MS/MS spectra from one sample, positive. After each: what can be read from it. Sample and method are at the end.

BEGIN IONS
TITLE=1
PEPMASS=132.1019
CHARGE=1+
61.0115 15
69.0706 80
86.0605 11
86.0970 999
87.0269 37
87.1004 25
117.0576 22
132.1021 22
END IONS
Composition C6H14NO2+; not identified further. Class: Carboxylic acids and derivatives. May be an in-source fragment. tR 391 s. Collision energy 35.
Fragment ions: m/z 132.1021 C6H14NO2+ precursor | m/z 86.0970 C5H12N+ (loss of CH2O2) | m/z 69.0706 C5H9+ (loss of CH5NO2)

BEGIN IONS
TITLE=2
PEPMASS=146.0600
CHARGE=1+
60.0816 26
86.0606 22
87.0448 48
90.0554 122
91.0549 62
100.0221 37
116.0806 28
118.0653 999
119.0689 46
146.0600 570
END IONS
Composition C9H8NO+; not identified further. May be an in-source fragment. tR 391 s. Collision energy 35.
Fragment ions: m/z 146.0600 C9H8NO+ precursor | m/z 118.0653 C8H8N+ (loss of CO) | m/z 91.0549 C7H7+ (loss of C2HNO)

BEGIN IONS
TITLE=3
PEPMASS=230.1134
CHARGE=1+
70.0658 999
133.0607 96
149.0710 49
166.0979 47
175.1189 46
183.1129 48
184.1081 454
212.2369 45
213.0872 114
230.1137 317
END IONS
Likely formula C9H15N3O4 ([M+H]+, ion C9H16N3O4+). tR 391 s. Collision energy 35.
Ranked candidates for C9H15N3O4 [M+H]+: prolylasparagine, NC(=O)CC(NC(=O)C1CCCN1)C(=O)O (21%) | not listed (79%)
Fragment ions: m/z 230.1137 C9H16N3O4+ precursor | m/z 213.0872 C9H13N2O4+ (loss of NH3) | m/z 184.1081 C8H14N3O2+ (loss of CH2O2) | m/z 166.0979 C8H12N3O+ (loss of CH2O2 + H2O) | m/z 149.0710 C8H9N2O+ (loss of CH7NO3) | m/z 133.0607 C4H9N2O3+ (loss of C5H7NO) | m/z 70.0658 C4H8N+

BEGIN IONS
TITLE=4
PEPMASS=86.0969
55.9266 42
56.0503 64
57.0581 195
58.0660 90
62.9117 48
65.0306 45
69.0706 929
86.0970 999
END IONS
No confident match or formula. tR 392 s. Collision energy 35.

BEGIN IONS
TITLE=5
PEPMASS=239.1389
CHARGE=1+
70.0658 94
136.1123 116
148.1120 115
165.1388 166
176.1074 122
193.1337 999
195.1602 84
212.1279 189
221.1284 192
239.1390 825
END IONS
Composition C12H19N2O3+; not identified further. tR 392 s. Collision energy 35.
Ranked candidates for C12H18N2O3 [M+H]+: O=C(O)C1C2CNCC(C2)C2CCCC(=O)N21 (4%) | 2-amino-6-(2-formyl-5-methylpyrrol-1-yl)hexanoic acid, Cc1ccc(C=O)n1CCCCC(N)C(=O)O (in silico) (4%) | O=C(O)C1CC2(CN1)CC1(CCCC1)NC2=O (3%) | not listed (89%)
Fragment ions: m/z 239.1390 C12H19N2O3+ precursor | m/z 221.1284 C12H17N2O2+ (loss of H2O) | m/z 212.1279 C11H18NO3+ (loss of HCN) | m/z 193.1337 C11H17N2O+ (loss of CH2O2) | m/z 176.1074 C11H14NO+ (loss of CH5NO2) | m/z 165.1388 C10H17N2+ (loss of C2H2O3) | m/z 148.1120 C10H14N+ (loss of C2H5NO3) | m/z 136.1123 C9H14N+ | m/z 70.0658 C4H8N+

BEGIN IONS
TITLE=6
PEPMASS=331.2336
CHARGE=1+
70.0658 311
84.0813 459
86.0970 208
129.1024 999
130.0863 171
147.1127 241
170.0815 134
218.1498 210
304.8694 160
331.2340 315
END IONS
Likely formula C15H30N4O4 ([M+H]+, ion C15H31N4O4+). tR 393 s. Collision energy 35.
Fragment ions: m/z 331.2340 C15H31N4O4+ precursor | m/z 218.1498 C9H20N3O3+ | m/z 170.0815 C8H12NO3+ | m/z 147.1127 C6H15N2O2+ | m/z 130.0863 C6H12NO2+ | m/z 129.1024 C6H13N2O+ | m/z 86.0970 C5H12N+ | m/z 84.0813 C5H10N+ | m/z 70.0658 C4H8N+

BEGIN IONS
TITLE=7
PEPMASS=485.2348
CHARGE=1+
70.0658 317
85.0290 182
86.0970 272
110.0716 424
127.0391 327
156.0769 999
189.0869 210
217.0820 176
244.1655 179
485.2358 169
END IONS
Likely formula C20H32N6O8 ([M+H]+, ion C20H33N6O8+). tR 393 s. Collision energy 35.
Ranked candidates for C20H32N6O8 [M+H]+: CC(C)CC(NC(=O)C(CCC(=O)O)NC(=O)C(N)CO)C(=O)NC(Cc1cnc[nH]1)C(=O)O (in silico) (9%) | CCC(C)C(NC(=O)C(CCC(=O)O)NC(=O)C(N)CO)C(=O)NC(Cc1cnc[nH]1)C(=O)O (in silico) (8%) | not listed (83%)
Fragment ions: m/z 485.2358 C20H33N6O8+ precursor | m/z 244.1655 C11H22N3O3+ | m/z 217.0820 C8H13N2O5+ | m/z 189.0869 C7H13N2O4+ | m/z 156.0769 C6H10N3O2+ | m/z 127.0391 C6H7O3+ | m/z 110.0716 C5H8N3+ | m/z 86.0970 C5H12N+ | m/z 85.0290 C4H5O2+ | m/z 70.0658 C4H8N+

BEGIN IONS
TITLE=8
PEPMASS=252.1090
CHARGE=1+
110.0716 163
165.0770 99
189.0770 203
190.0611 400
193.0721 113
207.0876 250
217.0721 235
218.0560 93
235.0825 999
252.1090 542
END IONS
Likely formula C10H13N5O3 ([M+H]+, ion C10H14N5O3+). Class: Carboxylic acids and derivatives. tR 393 s. Collision energy 35.
Ranked candidates: NC(=O)CC1NC(=O)C(Cc2cnc[nH]2)NC1=O as [M+H]+ (in silico) (20%) | Asparaginyl-Histidine, NC(=O)CC(N)C(=O)NC(Cc1c[nH]cn1)C(=O)O as [M+H-H2O]+ (4%) | not listed (76%)
Fragment ions: m/z 252.1090 C10H14N5O3+ precursor | m/z 235.0825 C10H11N4O3+ (loss of NH3) | m/z 217.0721 C10H9N4O2+ (loss of H2O + NH3) | m/z 207.0876 C9H11N4O2+ (loss of CH3NO) | m/z 193.0721 C8H9N4O2+ (loss of C2H5NO) | m/z 190.0611 C9H8N3O2+ (loss of CH6N2O) | m/z 189.0770 C9H9N4O+ (loss of CH5NO2) | m/z 165.0770 C7H9N4O+ (loss of C3H5NO2) | m/z 110.0716 C5H8N3+

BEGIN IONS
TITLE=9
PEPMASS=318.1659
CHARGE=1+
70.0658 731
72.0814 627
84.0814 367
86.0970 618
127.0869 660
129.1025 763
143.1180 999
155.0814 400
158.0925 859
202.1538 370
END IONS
Likely formula C13H23N3O6 ([M+H]+, ion C13H24N3O6+). tR 393 s. Collision energy 35.
Ranked candidates for C13H23N3O6 [M+H]+: Ala-Val-Glu, CC(N)C(=O)NC(C(=O)NC(CCC(=O)O)C(=O)O)C(C)C (11%) | not listed (89%)
Fragment ions: m/z 158.0925 C6H12N3O2+ | m/z 155.0814 C7H11N2O2+ | m/z 143.1180 C7H15N2O+ | m/z 129.1025 C6H13N2O+ | m/z 127.0869 C6H11N2O+ | m/z 86.0970 C5H12N+ | m/z 84.0814 C5H10N+ | m/z 72.0814 C4H10N+ | m/z 70.0658 C4H8N+

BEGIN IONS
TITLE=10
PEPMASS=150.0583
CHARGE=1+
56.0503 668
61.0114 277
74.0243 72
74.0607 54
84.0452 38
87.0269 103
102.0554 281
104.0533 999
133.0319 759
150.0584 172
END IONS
Methionine, C5H11NO2S, [M+H]+, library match (level 2). SMILES CSCCC(N)C(=O)O. tR 394 s. Collision energy 35.
Fragment ions: m/z 150.0584 C5H12NO2S+ precursor | m/z 133.0319 C5H9O2S+ (loss of NH3) | m/z 104.0533 C4H10NS+ (loss of CH2O2) | m/z 102.0554 C4H8NO2+ (loss of CH4S) | m/z 87.0269 C4H7S+ (loss of CH5NO2) | m/z 84.0452 C4H6NO+ (loss of CH6OS) | m/z 74.0607 C3H8NO+ (loss of C2H4OS) | m/z 74.0243 C2H4NO2+ (loss of C3H8S) | m/z 61.0114 C2H5S+ (loss of C3H7NO2) | m/z 56.0503 C3H6N+ (loss of C2H6O2S)

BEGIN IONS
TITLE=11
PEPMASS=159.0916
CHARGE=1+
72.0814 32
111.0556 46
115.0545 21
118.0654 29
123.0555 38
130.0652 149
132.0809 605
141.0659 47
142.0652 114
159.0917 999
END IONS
Likely formula C10H10N2 ([M+H]+, ion C10H11N2+). tR 394 s. Collision energy 35.
Ranked candidates for C10H10N2 [M+H]+: 1,2,3,4-tetrahydropyrrolo[2,3-b]indole, c1ccc2c3c([nH]c2c1)NCC3 (15%) | not listed (85%)
Fragment ions: m/z 159.0917 C10H11N2+ precursor | m/z 142.0652 C10H8N+ (loss of NH3) | m/z 132.0809 C9H10N+ (loss of HCN) | m/z 130.0652 C9H8N+ (loss of CH3N) | m/z 118.0654 C8H8N+ (loss of C2H3N)

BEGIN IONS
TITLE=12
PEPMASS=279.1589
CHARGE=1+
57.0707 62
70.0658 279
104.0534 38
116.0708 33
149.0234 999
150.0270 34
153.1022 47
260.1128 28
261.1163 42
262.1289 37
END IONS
No annotation. tR 394 s. Collision energy 35.

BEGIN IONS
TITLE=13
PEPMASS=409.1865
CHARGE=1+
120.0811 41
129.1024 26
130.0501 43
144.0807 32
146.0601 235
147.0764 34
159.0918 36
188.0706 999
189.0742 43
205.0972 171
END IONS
Likely formula C22H24N4O4 ([M+H]+, ion C22H25N4O4+). tR 394 s. Collision energy 35.
Ranked candidates for C22H24N4O4 [M+H]+: NCC(=O)NC(Cc1ccccc1)C(=O)NC(Cc1c[nH]c2ccccc12)C(=O)O (33%) | NC(Cc1ccccc1)C(=O)NCC(=O)NC(Cc1c[nH]c2ccccc12)C(=O)O (9%) | not listed (58%)
Fragment ions: m/z 205.0972 C11H13N2O2+ | m/z 188.0706 C11H10NO2+ | m/z 146.0601 C9H8NO+ | m/z 130.0501 C5H8NO3+ | m/z 120.0811 C8H10N+

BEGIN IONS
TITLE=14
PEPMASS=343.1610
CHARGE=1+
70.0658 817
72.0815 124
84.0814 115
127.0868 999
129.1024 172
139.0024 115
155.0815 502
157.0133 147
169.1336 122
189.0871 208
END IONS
Likely formula C14H22N4O6 ([M+H]+, ion C14H23N4O6+). tR 394 s. Collision energy 35.
Ranked candidates for C14H22N4O6 [M+H]+: NCC(=O)N1CCCC1C(=O)N1CC(O)CC1C(=O)NCC(=O)O (in silico) (20%) | not listed (80%)
Fragment ions: m/z 189.0871 C7H13N2O4+ | m/z 169.1336 C9H17N2O+ | m/z 157.0133 C6H5O5+ | m/z 155.0815 C7H11N2O2+ | m/z 129.1024 C6H13N2O+ | m/z 127.0868 C6H11N2O+ | m/z 84.0814 C5H10N+ | m/z 72.0815 C4H10N+ | m/z 70.0658 C4H8N+

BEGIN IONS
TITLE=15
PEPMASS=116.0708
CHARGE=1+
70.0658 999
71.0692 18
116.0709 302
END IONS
Composition C5H10NO2+; not identified further. May be an in-source fragment. tR 395 s. Collision energy 35.
Fragment ions: m/z 116.0709 C5H10NO2+ precursor | m/z 70.0658 C4H8N+ (loss of CH2O2)

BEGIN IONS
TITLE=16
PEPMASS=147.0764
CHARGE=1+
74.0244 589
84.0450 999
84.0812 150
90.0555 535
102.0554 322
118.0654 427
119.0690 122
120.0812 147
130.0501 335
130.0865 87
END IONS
Composition C5H11N2O3+; not identified further. tR 395 s. Collision energy 35.
Fragment ions: m/z 130.0501 C5H8NO3+ (loss of NH3) | m/z 102.0554 C4H8NO2+ (loss of CH3NO) | m/z 90.0555 C3H8NO2+ (loss of C2H3NO) | m/z 84.0450 C4H6NO+ (loss of CH5NO2) | m/z 74.0244 C2H4NO2+ (loss of C3H7NO)

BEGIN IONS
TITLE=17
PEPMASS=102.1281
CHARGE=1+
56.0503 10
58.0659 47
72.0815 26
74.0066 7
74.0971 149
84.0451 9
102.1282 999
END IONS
Likely formula C6H15N ([M+H]+, ion C6H16N+). tR 396 s. Collision energy 35.
Ranked candidates for C6H15N [M+H]+: Triethylamine, CCN(CC)CC (45%) | not listed (55%)
Fragment ions: m/z 102.1282 C6H16N+ precursor | m/z 74.0971 C4H12N+ (loss of C2H4) | m/z 72.0815 C4H10N+ (loss of C2H6) | m/z 58.0659 C3H8N+ (loss of C3H8)

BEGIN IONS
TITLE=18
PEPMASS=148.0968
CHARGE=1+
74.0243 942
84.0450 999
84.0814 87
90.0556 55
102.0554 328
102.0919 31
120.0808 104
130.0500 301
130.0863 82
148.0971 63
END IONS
Composition C6H14NO3+; not identified further. tR 397 s. Collision energy 35.
Fragment ions: m/z 148.0971 C6H14NO3+ precursor | m/z 130.0863 C6H12NO2+ (loss of H2O) | m/z 102.0554 C4H8NO2+ (loss of C2H6O) | m/z 90.0556 C3H8NO2+ (loss of C3H6O) | m/z 84.0814 C5H10N+ (loss of CH2O2 + H2O) | m/z 84.0450 C4H6NO+ (loss of C2H8O2) | m/z 74.0243 C2H4NO2+ (loss of C4H10O)

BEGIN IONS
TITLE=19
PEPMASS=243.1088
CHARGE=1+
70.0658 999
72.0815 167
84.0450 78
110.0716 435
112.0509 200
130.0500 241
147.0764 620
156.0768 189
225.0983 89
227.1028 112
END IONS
Composition C9H15N4O4+; not identified further. tR 397 s. Collision energy 35.
Fragment ions: m/z 225.0983 C9H13N4O3+ (loss of H2O) | m/z 156.0768 C6H10N3O2+ (loss of C3H5NO2) | m/z 147.0764 C5H11N2O3+ (loss of C4H4N2O) | m/z 130.0500 C5H8NO3+ | m/z 112.0509 C4H6N3O+ | m/z 110.0716 C5H8N3+ | m/z 84.0450 C4H6NO+ | m/z 72.0815 C4H10N+ | m/z 70.0658 C4H8N+

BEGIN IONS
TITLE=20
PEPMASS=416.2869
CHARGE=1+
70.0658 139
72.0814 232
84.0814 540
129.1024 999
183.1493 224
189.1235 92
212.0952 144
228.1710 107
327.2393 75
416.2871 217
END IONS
Likely formula C19H37N5O5 ([M+H]+, ion C19H38N5O5+). Class: Carboxylic acids and derivatives. tR 398 s. Collision energy 35.
Ranked candidates for C19H37N5O5 [M+H]+: CC(NC(=O)C(NC(=O)C(NC(=O)C(N)CCCCN)C(C)C)C(C)C)C(=O)O (in silico) (19%) | not listed (81%)
Fragment ions: m/z 416.2871 C19H38N5O5+ precursor | m/z 327.2393 C16H31N4O3+ (loss of C3H7NO2) | m/z 228.1710 C11H22N3O2+ | m/z 212.0952 C13H12N2O+• | m/z 189.1235 C8H17N2O3+ | m/z 183.1493 C10H19N2O+ | m/z 129.1024 C6H13N2O+ | m/z 84.0814 C5H10N+ | m/z 72.0814 C4H10N+ | m/z 70.0658 C4H8N+

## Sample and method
Sample origin: Bacteroides thetaiotaomicron
Acquired on: Thermo Q-Exactive HF
Preparation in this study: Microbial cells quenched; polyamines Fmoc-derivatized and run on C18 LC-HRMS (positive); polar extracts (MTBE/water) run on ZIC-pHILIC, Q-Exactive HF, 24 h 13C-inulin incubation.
Method: HILIC-HRMS
Time: 24 h
Strain: ATCC 29148
Treatment: 13C-labelled inulin tracer
Material: microbial cells
Project: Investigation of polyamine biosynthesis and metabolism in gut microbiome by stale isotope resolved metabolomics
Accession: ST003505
